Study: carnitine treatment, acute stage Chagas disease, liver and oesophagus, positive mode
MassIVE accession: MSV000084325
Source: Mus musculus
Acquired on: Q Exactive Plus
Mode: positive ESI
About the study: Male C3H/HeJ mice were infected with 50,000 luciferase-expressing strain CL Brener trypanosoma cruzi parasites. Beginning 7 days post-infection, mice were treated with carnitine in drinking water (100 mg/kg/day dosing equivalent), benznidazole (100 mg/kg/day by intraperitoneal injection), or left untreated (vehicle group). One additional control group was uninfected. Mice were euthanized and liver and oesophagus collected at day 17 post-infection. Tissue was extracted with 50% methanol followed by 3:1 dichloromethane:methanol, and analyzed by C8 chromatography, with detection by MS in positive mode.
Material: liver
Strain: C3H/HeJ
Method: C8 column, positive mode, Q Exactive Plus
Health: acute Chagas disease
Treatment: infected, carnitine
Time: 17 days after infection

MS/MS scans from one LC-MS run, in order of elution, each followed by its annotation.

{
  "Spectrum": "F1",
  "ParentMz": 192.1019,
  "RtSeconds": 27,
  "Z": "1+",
  "ms2": [[58.066, 18, "C3H8N+ loss of C8H6O2"], [72.081, 16, "C4H10N+ loss of C7H4O2"], [84.045, 21, "C4H6NO+ loss of C7H8O"], [91.055, 15, "C7H7+ loss of C4H7NO2"], [94.065, 17, "C6H8N+ loss of C5H6O2"], [107.049, 15, "C7H7O+ loss of C4H7NO"], [118.086, 28], [120.081, 19, "C8H10N+ loss of C3H4O2"], [130.050, 15], [135.044, 45, "C8H7O2+ loss of C3H7N"], [135.068, 25, "C8H9NO+•"], [144.102, 15], [146.060, 52, "C9H8NO+ loss of C2H6O"], [146.096, 16, "C10H12N+ loss of CH2O2"], [148.075, 24, "C9H10NO+ loss of C2H4O"], [152.071, 16, "C8H10NO2+ loss of C3H4"], [174.055, 15], [192.102, 100, "C11H14NO2+ (precursor)"]]
}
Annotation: The ion is C11H14NO2+.

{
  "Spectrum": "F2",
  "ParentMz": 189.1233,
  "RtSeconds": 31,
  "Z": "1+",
  "ms2": [[55.055, 10, "C4H7+ loss of C4H10N2O3"], [69.070, 4, "C5H9+ loss of C3H8N2O3"], [70.066, 10, "C4H8N+ loss of C4H9NO3"], [72.081, 100, "C4H10N+ loss of C4H7NO3"], [73.085, 4], [84.045, 7, "C4H6NO+ loss of C4H11NO2"], [84.081, 7, "C5H10N+ loss of C3H7NO3"], [86.060, 7, "C4H8NO+ loss of C4H9NO2"], [86.097, 36, "C5H12N+ loss of C3H5NO3"], [103.054, 5], [107.049, 4, "C7H7O+ loss of CH10N2O2"], [128.070, 4, "C6H10NO2+ loss of C2H7NO"], [130.050, 8, "C5H8NO3+ loss of C3H9N"], [131.049, 4], [142.086, 4], [142.123, 16], [143.117, 5], [156.040, 4]]
}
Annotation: Ion C8H17N2O3+, likely [M+H]+ of C8H16N2O3; structure open.
Possible structures for C8H16N2O3 [M+H]+ (probability): Val-L-Ala, CC(NC(=O)C(N)C(C)C)C(=O)O: 0.06; Ala-Val, CC(N)C(=O)NC(C(=O)O)C(C)C: 0.05; none of these: 0.89

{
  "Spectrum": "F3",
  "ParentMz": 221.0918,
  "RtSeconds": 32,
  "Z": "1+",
  "ms2": [[60.045, 15, "C2H6NO+ loss of C9H7NO2"], [60.081, 11], [70.066, 16, "C4H8N+ loss of C7H5NO3"], [72.081, 55], [84.045, 12, "C4H6NO+ loss of C7H7NO2"], [85.029, 100, "C4H5O2+ loss of C7H8N2O"], [86.032, 43], [86.097, 17], [88.040, 21, "C3H6NO2+ loss of C8H7NO"], [104.107, 35], [130.065, 35, "C9H8N+ loss of C2H5NO3"], [132.044, 20, "C8H6NO+ loss of C3H7NO2"], [145.049, 35], [157.076, 20, "C10H9N2+ loss of CH2O2 + H2O"], [158.060, 42, "C10H8NO+ loss of CH5NO2"], [175.086, 66, "C10H11N2O+ loss of CH2O2"], [219.142, 28], [221.092, 22, "C11H13N2O3+ (precursor)"]]
}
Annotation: Tentative composition C11H13N2O3+.
Possible structures for C11H12N2O3 [M+H]+ (probability): Oxindolylalanine, NC(CC1C(=O)Nc2ccccc21)C(=O)O: 0.16; CC(O)C1NC(=O)c2ccccc2NC1=O (in silico): 0.03; none of these: 0.81

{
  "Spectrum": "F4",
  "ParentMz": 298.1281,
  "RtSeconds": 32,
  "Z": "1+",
  "ms2": [[69.070, 17, "C5H9+"], [70.066, 20, "C4H8N+"], [86.097, 16, "C5H12N+"], [87.032, 18], [91.055, 29, "C7H7+"], [120.081, 50, "C8H10N+ loss of C6H10O6"], [130.065, 18, "C9H8N+ loss of C5H12O6"], [131.058, 18], [132.081, 29, "C9H10N+ loss of C5H10O6"], [136.062, 48, "C4H10NO4+ loss of C10H10O2"], [152.056, 17, "C4H10NO5+ loss of C10H10O"], [156.081, 14, "C11H10N+ loss of C3H10O6"], [166.072, 90, "C5H12NO5+ loss of C9H8O"], [202.107, 32, "C9H16NO4+ loss of C5H4O2"], [234.112, 58, "C13H16NO3+ loss of CH2O2 + H2O"], [262.107, 57, "C14H16NO4+ loss of 2 H2O"], [280.117, 100, "C14H18NO5+ loss of H2O"], [281.121, 17]]
}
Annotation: Ion C14H20NO6+, likely [M+H]+ of C14H19NO6; structure open. Class: Carboxylic acids and derivatives.
Possible structures for C14H19NO6 [M+H]+ (probability): O=C(O)C(Cc1ccccc1)NCC(=O)C(O)C(O)CO: 0.17; O=C(O)C(Cc1ccccc1)NCC1(O)OCC(O)C1O: 0.14; none of these: 0.69

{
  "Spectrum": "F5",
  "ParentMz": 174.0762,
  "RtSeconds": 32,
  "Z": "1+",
  "ms2": [[56.050, 23, "C3H6N+ loss of C4H6O4"], [68.050, 41, "C4H6N+ loss of C3H6O4"], [70.066, 62, "C4H8N+ loss of C3H4O4"], [72.081, 59, "C4H10N+ loss of C3H2O4"], [84.045, 58, "C4H6NO+ loss of C3H6O3"], [84.081, 33, "C5H10N+ loss of C2H2O4"], [85.029, 28, "C4H5O2+ loss of C3H7NO2"], [86.060, 41, "C4H8NO+ loss of C3H4O3"], [86.097, 93, "C5H12N+ loss of C2O4"], [102.055, 23, "C4H8NO2+ loss of C3H4O2"], [112.076, 23, "C6H10NO+ loss of CH2O3"], [114.055, 100, "C5H8NO2+ loss of C2H4O2"], [128.071, 86, "C6H10NO2+ loss of CH2O2"], [128.107, 92], [130.065, 28], [130.086, 23, "C6H12NO2+ loss of CO2"], [172.097, 23], [174.076, 43, "C7H12NO4+ (precursor)"]]
}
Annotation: The ion is C7H12NO4+.

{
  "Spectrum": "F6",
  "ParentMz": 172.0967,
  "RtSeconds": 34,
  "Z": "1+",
  "ms2": [[55.055, 16, "C4H7+ loss of C4H7NO3"], [68.050, 34, "C4H6N+ loss of C4H8O3"], [70.066, 29, "C4H8N+ loss of C4H6O3"], [72.045, 32, "C3H6NO+ loss of C5H8O2"], [72.081, 17, "C4H10N+ loss of C4H4O3"], [84.045, 26, "C4H6NO+ loss of C4H8O2"], [84.081, 18, "C5H10N+ loss of C3H4O3"], [86.060, 17, "C4H8NO+ loss of C4H6O2"], [86.097, 36, "C5H12N+ loss of C3H2O3"], [89.071, 25], [114.055, 100, "C5H8NO2+ loss of C3H6O"], [124.076, 19, "C7H10NO+ loss of CH4O2"], [126.091, 36, "C7H12NO+ loss of CH2O2"], [128.071, 34, "C6H10NO2+ loss of C2H4O"], [128.107, 23, "C7H14NO+ loss of CO2"], [170.081, 35], [170.096, 23], [172.097, 44, "C8H14NO3+ (precursor)"]]
}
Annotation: The ion is C8H14NO3+.

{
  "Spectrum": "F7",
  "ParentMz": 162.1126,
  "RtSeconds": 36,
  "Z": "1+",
  "ms2": [[56.050, 3, "C3H6N+ loss of C4H10O3"], [57.034, 4, "C3H5O+ loss of C4H11NO2"], [60.081, 28, "C3H10N+ loss of C4H6O3"], [69.034, 2, "C4H5O+ loss of C3H11NO2"], [84.045, 6, "C4H6NO+ loss of C3H10O2"], [84.960, 2], [85.029, 18, "C4H5O2+ loss of C3H11NO"], [98.060, 2, "C5H8NO+ loss of C2H8O2"], [99.044, 2, "C5H7O2+ loss of C2H9NO"], [100.076, 2, "C5H10NO+ loss of C2H6O2"], [102.092, 11, "C5H12NO+ loss of C2H4O2"], [103.039, 36, "C4H7O3+ loss of C3H9N"], [116.071, 4, "C5H10NO2+ loss of C2H6O"], [117.055, 3, "C5H9O3+ loss of C2H7N"], [118.065, 5], [120.044, 3], [144.065, 3], [162.112, 100, "C7H16NO3+ (precursor)"]]
}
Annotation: The ion is C7H16NO3+.

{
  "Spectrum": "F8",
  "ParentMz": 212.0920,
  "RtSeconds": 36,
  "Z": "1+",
  "ms2": [[67.055, 14, "C5H7+ loss of C5H7NO4"], [70.066, 100, "C4H8N+ loss of C6H6O4"], [72.081, 14, "C4H10N+ loss of C6H4O4"], [81.034, 17, "C5H5O+ loss of C5H9NO3"], [84.081, 21, "C5H10N+ loss of C5H4O4"], [85.029, 13, "C4H5O2+ loss of C6H9NO2"], [86.097, 15], [89.042, 15], [94.065, 16, "C6H8N+ loss of C4H6O4"], [98.060, 14, "C5H8NO+ loss of C5H6O3"], [110.060, 15, "C6H8NO+ loss of C4H6O3"], [111.044, 13, "C6H7O2+ loss of C4H7NO2"], [116.071, 17, "C5H10NO2+ loss of C5H4O2"], [147.063, 14], [166.086, 20, "C9H12NO2+ loss of CH2O2"], [194.081, 14, "C10H12NO3+ loss of H2O"], [210.112, 12], [212.091, 16, "C10H14NO4+ (precursor)"]]
}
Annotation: The ion is C10H14NO4+.

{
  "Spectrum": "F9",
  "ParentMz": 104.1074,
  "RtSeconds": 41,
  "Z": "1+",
  "ms2": [[53.039, 10, "C4H5+ loss of CH9NO"], [56.050, 1, "C3H6N+ loss of C2H8O"], [56.966, 1], [57.034, 4, "C3H5O+ loss of C2H9N"], [58.066, 28, "C3H8N+ dimethyliminium"], [60.045, 12, "C2H6NO+ loss of C3H8"], [60.081, 22, "C3H10N+ protonated trimethylamine"], [61.011, 1], [77.039, 3], [85.029, 14], [86.032, 3], [86.061, 4], [87.044, 4], [88.040, 1], [95.049, 24], [102.047, 3], [102.055, 3], [104.107, 100, "C5H14NO+ (precursor)"]]
}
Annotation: Choline, C[N+](C)(C)CCO; C5H14NO, [M]+. No standard was run.
Possible structures for C5H14NO [M]+ (probability): Choline, C[N+](C)(C)CCO: 0.91; none of these: 0.09

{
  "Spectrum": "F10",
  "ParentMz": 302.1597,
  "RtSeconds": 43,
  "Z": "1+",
  "ms2": [[56.965, 12], [60.081, 11, "C3H10N+"], [70.066, 54, "C4H8N+"], [71.050, 13, "C4H7O+"], [72.081, 18, "C4H10N+"], [84.045, 12, "C4H6NO+"], [84.081, 26, "C5H10N+"], [85.029, 74, "C4H5O2+"], [86.097, 39, "C5H12N+"], [113.060, 30, "C6H9O2+ loss of C8H15NO4"], [120.081, 17, "C8H10N+ loss of C6H14O6"], [127.039, 100, "C6H7O3+ loss of C8H17NO3"], [137.046, 27], [154.942, 27], [172.952, 40], [197.081, 11, "C10H13O4+ loss of C4H11NO2"], [198.985, 11], [302.159, 54, "C14H24NO6+ (precursor)"]]
}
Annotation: Level 3: CAR 7:2;O2 | C14H23NO6 | [M+H]+.

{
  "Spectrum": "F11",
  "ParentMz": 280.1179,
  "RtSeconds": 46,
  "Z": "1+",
  "ms2": [[67.055, 33, "C5H7+"], [69.070, 28, "C5H9+"], [70.066, 41, "C4H8N+"], [72.081, 41, "C4H10N+"], [81.070, 39, "C6H9+ loss of C8H9NO5"], [84.081, 29, "C5H10N+ loss of C9H8O5"], [87.032, 40], [91.055, 52, "C7H7+ loss of C7H11NO5"], [95.086, 31, "C7H11+ loss of C7H7NO5"], [120.081, 100, "C8H10N+ loss of C6H8O5"], [123.079, 25], [130.065, 27, "C9H8N+ loss of C5H10O5"], [132.081, 30, "C9H10N+ loss of C5H8O5"], [136.062, 41, "C4H10NO4+ loss of C10H8O"], [149.023, 32, "C8H5O3+ loss of C6H13NO2"], [234.112, 74, "C13H16NO3+ loss of CH2O2"], [262.107, 80], [280.117, 70, "C14H18NO5+ (precursor)"]]
}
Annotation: The ion is C14H18NO5+.

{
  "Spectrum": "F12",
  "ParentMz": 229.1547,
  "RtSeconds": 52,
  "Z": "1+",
  "ms2": [[60.045, 24, "C2H6NO+ loss of C9H15NO2"], [60.081, 13, "C3H10N+ loss of C8H11NO3"], [67.055, 12, "C5H7+ loss of C6H14N2O3"], [69.070, 19, "C5H9+ loss of C6H12N2O3"], [70.066, 100, "C4H8N+ loss of C7H13NO3"], [72.081, 14, "C4H10N+ loss of C7H11NO3"], [84.081, 23, "C5H10N+ loss of C6H11NO3"], [85.029, 32, "C4H5O2+ loss of C7H16N2O"], [86.097, 97, "C5H12N+ loss of C6H9NO3"], [110.071, 25], [116.071, 44, "C5H10NO2+ loss of C6H11NO"], [127.032, 31], [154.941, 16], [156.077, 27], [172.952, 29], [173.128, 12, "C8H17N2O2+ loss of C3H4O"], [186.106, 15], [229.155, 27, "C11H21N2O3+ (precursor)"]]
}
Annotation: The ion is C11H21N2O3+. Class: Carboxylic acids and derivatives.

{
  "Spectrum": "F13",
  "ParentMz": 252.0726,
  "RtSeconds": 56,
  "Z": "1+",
  "ms2": [[60.045, 3], [70.066, 4], [84.081, 4], [120.081, 5], [121.051, 6, "C5H5N4+ loss of C4H5NO4"], [135.066, 5, "C6H7N4+ loss of C3H3NO4"], [136.062, 41], [137.046, 6, "C5H5N4O+ loss of C4H5NO3"], [148.062, 11], [160.062, 4, "C7H6N5+ loss of C2H4O4"], [162.077, 76, "C7H8N5+ loss of C2H2O4"], [163.081, 5], [172.952, 3], [188.056, 16, "C8H6N5O+ loss of CH2O2 + H2O"], [192.051, 30, "C7H6N5O2+ loss of C2H4O2"], [206.067, 10, "C8H8N5O2+ loss of CH2O2"], [234.061, 10], [252.072, 100, "C9H10N5O4+ (precursor)"]]
}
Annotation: The ion is C9H10N5O4+. Class: Carboxylic acids and derivatives.

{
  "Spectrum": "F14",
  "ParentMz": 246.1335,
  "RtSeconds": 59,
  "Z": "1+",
  "ms2": [[69.070, 15, "C5H9+ loss of C6H11NO5"], [70.066, 34, "C4H8N+ loss of C7H12O5"], [72.081, 20, "C4H10N+ loss of C7H10O5"], [79.055, 16, "C6H7+ loss of C5H13NO5"], [84.081, 55, "C5H10N+ loss of C6H10O5"], [85.029, 39, "C4H5O2+ loss of C7H15NO3"], [86.097, 67, "C5H12N+ loss of C6H8O5"], [88.040, 17, "C3H6NO2+ loss of C8H14O3"], [91.054, 14, "C7H7+ loss of C4H13NO5"], [93.070, 12, "C7H9+ loss of C4H11NO5"], [107.049, 18, "C7H7O+ loss of C4H13NO4"], [113.035, 49], [132.102, 19, "C6H14NO2+ loss of C5H6O3"], [201.123, 21], [228.123, 42, "C11H18NO4+ loss of H2O"], [230.138, 13], [231.068, 12], [246.133, 100, "C11H20NO5+ (precursor)"]]
}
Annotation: The ion is C11H20NO5+. This ion alone may not settle the call.

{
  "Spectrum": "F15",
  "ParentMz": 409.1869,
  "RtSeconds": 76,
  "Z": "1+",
  "ms2": [[55.055, 7, "C4H7+"], [70.066, 34, "C4H8N+"], [72.081, 7, "C4H10N+"], [83.050, 21, "C5H7O+"], [84.045, 12, "C4H6NO+"], [84.081, 11, "C5H10N+"], [112.051, 7, "C4H6N3O+"], [116.017, 7], [118.065, 14, "C8H8N+"], [144.081, 10, "C10H10N+"], [146.060, 57, "C9H8NO+"], [159.091, 8, "C10H11N2+"], [162.022, 10], [188.070, 100, "C11H10NO2+"], [189.074, 12], [205.097, 43, "C11H13N2O2+"], [262.074, 8], [279.100, 12, "C16H13N3O2+•"]]
}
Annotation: The ion is C22H25N4O4+.

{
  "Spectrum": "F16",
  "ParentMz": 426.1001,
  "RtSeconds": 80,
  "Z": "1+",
  "ms2": [[70.066, 73, "C4H8N+"], [76.022, 95, "C2H6NS+"], [84.045, 65, "C4H6NO+"], [84.081, 23, "C5H10N+"], [85.011, 24, "C4H5S+"], [102.038, 26, "C4H8NS+"], [102.055, 20, "C4H8NO2+"], [116.017, 34, "C4H6NOS+"], [119.016, 30, "C4H7O2S+"], [130.050, 26, "C5H8NO3+"], [136.062, 58], [142.032, 20, "C6H8NOS+"], [162.022, 45, "C5H8NO3S+"], [179.048, 100], [189.033, 48], [205.065, 23, "C7H13N2O3S+"], [249.054, 37, "C8H13N2O5S+ loss of C6H11NO3S"], [308.090, 34]]
}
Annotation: Ion C14H24N3O8S2+, likely [M+H]+ of C14H23N3O8S2; structure open.
Possible structures for C14H23N3O8S2 [M+H]+ (probability): CSC(CC(=O)O)SCC(NC(=O)CCC(N)C(=O)O)C(=O)NCC(=O)O (in silico): 0.22; none of these: 0.78

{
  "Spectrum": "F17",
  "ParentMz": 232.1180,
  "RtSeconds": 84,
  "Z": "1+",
  "ms2": [[55.055, 11, "C4H7+ loss of C6H11NO5"], [69.070, 12, "C5H9+ loss of C5H9NO5"], [70.066, 42, "C4H8N+ loss of C6H10O5"], [71.050, 9, "C4H7O+ loss of C6H11NO4"], [72.081, 70, "C4H10N+ loss of C6H8O5"], [79.055, 9, "C6H7+ loss of C4H11NO5"], [81.070, 10, "C6H9+ loss of C4H9NO5"], [84.081, 22, "C5H10N+ loss of C5H8O5"], [86.097, 100, "C5H12N+ loss of C5H6O5"], [87.100, 10], [91.055, 12, "C7H7+ loss of C3H11NO5"], [99.044, 20, "C5H7O2+ loss of C5H11NO3"], [105.070, 15, "C8H9+ loss of C2H9NO5"], [116.071, 15, "C5H10NO2+ loss of C5H8O3"], [214.107, 18, "C10H16NO4+ loss of H2O"], [214.142, 9], [230.138, 14], [232.117, 58, "C10H18NO5+ (precursor)"]]
}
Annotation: Tentative composition C10H18NO5+. This ion alone may not settle the call.

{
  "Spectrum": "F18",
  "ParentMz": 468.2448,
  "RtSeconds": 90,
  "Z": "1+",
  "ms2": [[70.066, 100, "C4H8N+"], [84.045, 13, "C4H6NO+"], [84.081, 14, "C5H10N+"], [86.097, 6, "C5H12N+"], [97.029, 12, "C5H5O2+"], [112.051, 18, "C4H6N3O+"], [116.071, 13, "C5H10NO2+"], [118.086, 5, "C5H12NO2+"], [127.086, 16, "C6H11N2O+"], [129.102, 10, "C6H13N2O+"], [136.062, 14, "C5H6N5+"], [152.057, 24, "C5H6N5O+"], [155.081, 18, "C7H11N2O2+"], [171.112, 12, "C8H15N2O2+"], [199.108, 5, "C9H15N2O3+"], [335.169, 10], [353.181, 14], [468.246, 23, "C21H34N5O7+ (precursor)"]]
}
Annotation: Ion C21H34N5O7+, likely [M+H]+ of C21H33N5O7; structure open. Class: Polypeptides.
Possible structures for C21H33N5O7 [M+H]+ (probability): CC(O)C(NC(=O)C1CCCN1C(=O)CNC(=O)C1CCCN1)C(=O)N1CCCC1C(=O)O (in silico): 0.19; none of these: 0.81

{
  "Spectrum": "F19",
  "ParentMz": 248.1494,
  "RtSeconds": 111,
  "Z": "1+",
  "ms2": [[56.966, 38], [67.055, 49, "C5H7+ loss of C6H15NO5"], [70.066, 50], [81.070, 45, "C6H9+ loss of C5H13NO5"], [84.081, 47], [84.960, 38], [86.097, 90], [91.055, 42, "C7H7+ loss of C4H15NO5"], [93.070, 39, "C7H9+ loss of C4H13NO5"], [95.086, 33, "C7H11+ loss of C4H11NO5"], [98.097, 51], [121.101, 31, "C9H13+ loss of C2H9NO5"], [137.060, 31, "C8H9O2+ loss of C3H13NO3"], [158.997, 34], [189.007, 32], [230.138, 100, "C11H20NO4+ loss of H2O"], [246.133, 49], [248.149, 51, "C11H22NO5+ (precursor)"]]
}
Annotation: Tentative composition C11H22NO5+.

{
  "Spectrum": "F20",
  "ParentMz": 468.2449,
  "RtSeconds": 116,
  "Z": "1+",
  "ms2": [[70.066, 100, "C4H8N+"], [71.069, 5], [72.081, 6, "C4H10N+"], [84.045, 13, "C4H6NO+"], [84.081, 26, "C5H10N+"], [110.071, 5, "C5H8N3+"], [112.050, 14, "C4H6N3O+"], [116.070, 14, "C5H10NO2+"], [127.087, 15, "C6H11N2O+"], [129.102, 9, "C6H13N2O+"], [136.062, 7], [152.057, 17], [155.081, 20, "C7H11N2O2+"], [171.112, 7, "C8H15N2O2+"], [199.107, 11, "C7H13N5O2+•"], [335.170, 10], [353.180, 14], [468.244, 24, "C21H34N5O7+ (precursor)"]]
}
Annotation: Ion C21H34N5O7+, likely [M+H]+ of C21H33N5O7; structure open. Class: Polypeptides.
Possible structures for C21H33N5O7 [M+H]+ (probability): CC(O)C(NC(=O)C1CCCN1C(=O)CNC(=O)C1CCCN1)C(=O)N1CCCC1C(=O)O (in silico): 0.19; none of these: 0.81

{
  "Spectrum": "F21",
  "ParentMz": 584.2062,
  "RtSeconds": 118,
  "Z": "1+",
  "ms2": [[70.066, 60, "C4H8N+"], [71.061, 13, "C3H7N2+"], [81.034, 14, "C5H5O+"], [84.045, 25, "C4H6NO+"], [84.081, 41, "C5H10N+"], [112.051, 23, "C4H6N3O+"], [118.032, 31, "C4H8NOS+"], [129.102, 18, "C6H13N2O+"], [131.045, 13, "C4H7N2O3+"], [136.062, 25, "C5H6N5+"], [147.059, 57, "C5H11N2OS+"], [149.074, 24, "C5H13N2OS+"], [177.033, 27, "C5H9N2O3S+"], [185.037, 15], [231.043, 42], [325.099, 100], [326.102, 15], [454.142, 29]]
}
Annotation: Ion C21H38N5O10S2+, likely [M+H]+ of C21H37N5O10S2; structure open.
Possible structures for C21H37N5O10S2 [M+H]+ (probability): CC(C)(CO)C(O)C(=O)NCCC(=O)NCCSSCC(NC(=O)CCC(N)C(=O)O)C(=O)NCC(=O)O (in silico): 0.23; none of these: 0.77

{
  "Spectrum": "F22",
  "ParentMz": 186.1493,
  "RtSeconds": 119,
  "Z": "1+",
  "ms2": [[60.045, 57, "C2H6NO+ loss of C8H14O"], [67.055, 22, "C5H7+ loss of C5H13NO2"], [69.070, 20, "C5H9+ loss of C5H11NO2"], [70.066, 17, "C4H8N+ loss of C6H12O2"], [84.045, 36, "C4H6NO+ loss of C6H14O"], [84.960, 43], [85.029, 84, "C4H5O2+ loss of C6H15N"], [95.049, 35, "C6H7O+ loss of C4H13NO"], [98.060, 15, "C5H8NO+ loss of C5H12O"], [109.101, 100, "C8H13+ loss of C2H7NO2"], [112.076, 23, "C6H10NO+ loss of C4H10O"], [114.055, 68, "C5H8NO2+ loss of C5H12"], [126.055, 65], [140.071, 42], [146.060, 24], [151.111, 29, "C10H15O+ loss of H2O + NH3"], [168.138, 40, "C10H18NO+ loss of H2O"], [186.149, 55, "C10H20NO2+ (precursor)"]]
}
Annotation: The ion is C10H20NO2+.

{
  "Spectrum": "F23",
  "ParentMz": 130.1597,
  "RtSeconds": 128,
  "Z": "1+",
  "ms2": [[56.050, 3], [57.071, 27, "C4H9+ loss of C4H11N"], [69.070, 6, "C5H9+ loss of C3H11N"], [72.081, 4], [74.097, 27, "C4H12N+ loss of C4H8"], [84.045, 78], [84.081, 10], [85.048, 3], [86.097, 100, "C5H12N+ loss of C3H8"], [130.159, 100, "C8H20N+ (precursor)"]]
}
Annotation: The ion is C8H20N+. Class: Organonitrogen compounds.

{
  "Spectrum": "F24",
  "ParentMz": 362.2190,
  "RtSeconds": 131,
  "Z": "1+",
  "ms2": [[60.081, 15, "C3H10N+"], [67.055, 6, "C5H7+"], [70.066, 15, "C4H8N+"], [81.070, 5, "C6H9+"], [84.081, 6, "C5H10N+"], [85.029, 71, "C4H5O2+"], [86.097, 8, "C5H12N+"], [95.086, 48, "C7H11+"], [109.101, 12, "C8H13+"], [137.096, 19, "C9H13O+"], [139.075, 9, "C8H11O2+"], [144.102, 5, "C7H14NO2+"], [155.106, 5, "C9H15O2+"], [165.091, 23, "C10H13O2+ loss of C7H19NO5"], [183.101, 5, "C10H15O3+ loss of C7H17NO4"], [201.112, 6], [239.127, 14], [362.216, 100, "C17H32NO7+ (precursor)"]]
}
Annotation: Lipid CAR 10:1;O3 (C17H31NO7, [M+H]+); chains and positions are not fixed.

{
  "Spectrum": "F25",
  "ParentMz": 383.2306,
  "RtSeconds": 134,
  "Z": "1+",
  "ms2": [[60.045, 4], [70.066, 100, "C4H8N+"], [71.069, 4], [72.081, 18, "C4H10N+"], [84.045, 9, "C4H6NO+"], [84.081, 21, "C5H10N+"], [86.097, 31, "C5H12N+"], [98.060, 4], [110.071, 12, "C5H8N3+"], [116.071, 13, "C5H10NO2+"], [120.081, 10, "C8H10N+"], [127.087, 15, "C6H11N2O+"], [129.102, 12, "C6H13N2O+"], [136.076, 5, "C8H10NO+"], [155.081, 12, "C7H11N2O2+"], [169.133, 5, "C9H17N2O+"], [229.154, 4], [383.229, 9, "C18H31N4O5+ (precursor)"]]
}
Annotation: Ion C18H31N4O5+, likely [M+H]+ of C18H30N4O5; structure open. Class: Polypeptides.

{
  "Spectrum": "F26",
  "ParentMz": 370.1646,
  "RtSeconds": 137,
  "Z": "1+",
  "ms2": [[62.061, 21, "C2H8NO+"], [67.055, 58, "C5H7+"], [69.070, 18, "C5H9+"], [70.066, 100, "C4H8N+"], [72.081, 27, "C4H10N+"], [81.070, 36, "C6H9+"], [84.081, 32, "C5H10N+"], [86.097, 60, "C5H12N+"], [93.070, 20, "C7H9+"], [95.086, 29, "C7H11+"], [109.101, 63, "C8H13+"], [110.071, 19], [129.102, 18], [147.117, 30, "C11H15+"], [161.132, 19, "C12H17+"], [229.143, 82], [309.109, 25], [352.151, 37]]
}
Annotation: Formula only (level 4): C21H23NO5, [M+H]+.

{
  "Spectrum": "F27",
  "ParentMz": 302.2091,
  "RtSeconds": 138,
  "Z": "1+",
  "ms2": [[69.070, 7, "C5H9+"], [70.066, 17, "C4H8N+"], [72.081, 6, "C4H10N+"], [75.056, 13, "C2H7N2O+"], [81.070, 11, "C6H9+"], [84.045, 4], [84.081, 8, "C5H10N+"], [85.029, 14, "C4H5O2+"], [86.097, 100, "C5H12N+"], [87.100, 5], [99.081, 5, "C6H11O+"], [120.081, 3], [130.086, 4], [132.102, 12, "C6H14NO2+ loss of C8H14N2O2"], [143.118, 76, "C7H15N2O+ loss of C7H13NO3"], [144.121, 5], [159.091, 3], [171.113, 26, "C8H15N2O2+ loss of C6H13NO2"]]
}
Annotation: Ion C14H28N3O4+, likely [M+H]+ of C14H27N3O4; structure open.
Possible structures for C14H27N3O4 [M+H]+ (probability): Gly-Ile-Ile, CCC(C)C(NC(=O)C(NC(=O)CN)C(C)CC)C(=O)O: 0.17; Gly-Leu-Ile, CCC(C)C(NC(=O)C(CC(C)C)NC(=O)CN)C(=O)O: 0.05; Gly-Ile-Leu, CCC(C)C(NC(=O)CN)C(=O)NC(CC(C)C)C(=O)O: 0.04; none of these: 0.74

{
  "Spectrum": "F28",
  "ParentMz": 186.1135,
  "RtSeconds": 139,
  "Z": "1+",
  "ms2": [[55.055, 6, "C4H7+ loss of C5H9NO3"], [68.050, 5, "C4H6N+ loss of C5H10O3"], [69.070, 11, "C5H9+ loss of C4H7NO3"], [70.029, 12, "C3H4NO+ loss of C6H12O2"], [72.045, 14, "C3H6NO+ loss of C6H10O2"], [80.050, 7, "C5H6N+ loss of C4H10O3"], [83.086, 24, "C6H11+ loss of C3H5NO3"], [84.045, 12, "C4H6NO+ loss of C5H10O2"], [84.081, 21, "C5H10N+ loss of C4H6O3"], [85.029, 5, "C4H5O2+ loss of C5H11NO"], [86.097, 11, "C5H12N+ loss of C4H4O3"], [112.112, 6, "C7H14N+ loss of C2H2O3"], [114.055, 6, "C5H8NO2+ loss of C4H8O"], [122.096, 12, "C8H12N+ loss of CH2O2 + H2O"], [126.055, 7, "C6H8NO2+ loss of C3H8O"], [140.107, 100, "C8H14NO+ loss of CH2O2"], [141.110, 9], [186.112, 60, "C9H16NO3+ (precursor)"]]
}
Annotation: The ion is C9H16NO3+. Class: Carboxylic acids and derivatives.
Possible structures for C9H15NO3 [M+H]+ (probability): N-[(3E)-hept-3-enoyl]glycine, CCCC=CCC(=O)NCC(=O)O: 0.28; none of these: 0.72

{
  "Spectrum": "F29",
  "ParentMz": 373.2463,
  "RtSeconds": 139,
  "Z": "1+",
  "ms2": [[69.070, 6, "C5H9+"], [70.066, 13, "C4H8N+"], [72.081, 4], [75.056, 12, "C2H7N2O+"], [84.045, 5, "C4H6NO+"], [84.081, 5, "C5H10N+"], [86.097, 100, "C5H12N+"], [87.100, 5], [132.102, 23, "C6H14NO2+"], [143.118, 63, "C7H15N2O+"], [144.121, 4], [157.133, 4, "C8H17N2O+"], [171.113, 27, "C8H15N2O2+"], [197.128, 4, "C10H17N2O2+ loss of C7H16N2O3"], [203.139, 42, "C9H19N2O3+ loss of C8H14N2O2"], [215.139, 5, "C10H19N2O3+ loss of C7H14N2O2"], [242.149, 17, "C11H20N3O3+ loss of C6H13NO2"], [243.133, 9]]
}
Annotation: Ion C17H33N4O5+, likely [M+H]+ of C17H32N4O5; structure open.
